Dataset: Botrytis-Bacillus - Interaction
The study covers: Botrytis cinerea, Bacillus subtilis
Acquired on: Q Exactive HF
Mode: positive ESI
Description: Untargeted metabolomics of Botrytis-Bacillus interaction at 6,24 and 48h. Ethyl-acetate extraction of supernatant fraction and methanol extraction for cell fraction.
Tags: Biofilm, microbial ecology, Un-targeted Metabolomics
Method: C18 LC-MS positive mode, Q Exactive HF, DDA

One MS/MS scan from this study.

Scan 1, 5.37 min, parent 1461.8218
102.055	128	C4H8NO2+
115.087	335	C5H11N2O+
136.076	240	C8H10NO+
141.103	67	C7H13N2O+
226.119	356	C10H16N3O3+
243.114	65	C14H15N2O2+
247.107	67	C11H13N5O2+•
249.160	105	C14H21N2O2+
303.334	184
389.178	91
720.955	72
938.455	70
966.470	216
1080.535	191
1426.752	78
1433.814	154
1443.794	145	C73H109N11O19+•
1461.822	999	C73H113N12O19+ (precursor)
Annotation?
C73H113N12O19+; most likely C73H112N12O19 as [M+H]+. No structure assigned. Class: Peptidomimetics.
Possible structures for C73H112N12O19 [M+H]+ (probability): SNA-60-367-19, CCC(C)C1N=C(O)C(Cc2ccc(O)cc2)N=C(O)C(CCC(N)=O)N=C(O)C2CCCN2C(=O)C(C)N=C(O)C(CCC(=O)O)N=C(O)C(C(C)O)N=C(O)C(NC(=O)C(CCCN)NC(=O)C(CCC(=O)O)NC(=O)CCCCCCCCCCCCCC(C)C)Cc2ccc(cc2)OC1=O (15%); CCC(C)CCCCCCCCCCCCC(=O)NC(CCC(=O)O)C(=O)NC(CCCN)C(=O)NC1Cc2ccc(cc2)OC(=O)C(C(C)CC)NC(=O)C(Cc2ccc(O)cc2)NC(=O)C(CCC(N)=O)NC(=O)C2CCCN2C(=O)C(C)NC(=O)C(CCC(=O)O)NC(=O)C(C(C)O)NC1=O (in silico) (9%); CCC(C)C1NC(=O)C(Cc2ccc(O)cc2)NC(=O)C(CCC(N)=O)NC(=O)C2CCCN2C(=O)C(C(C)C)NC(=O)C(CCC(=O)O)NC(=O)C(C(C)O)NC(=O)C(NC(=O)C(CCCN)NC(=O)C(CCC(=O)O)NC(=O)CCCCCCCCCCCC(C)C)Cc2ccc(cc2)OC1=O (3%); not listed (73%)
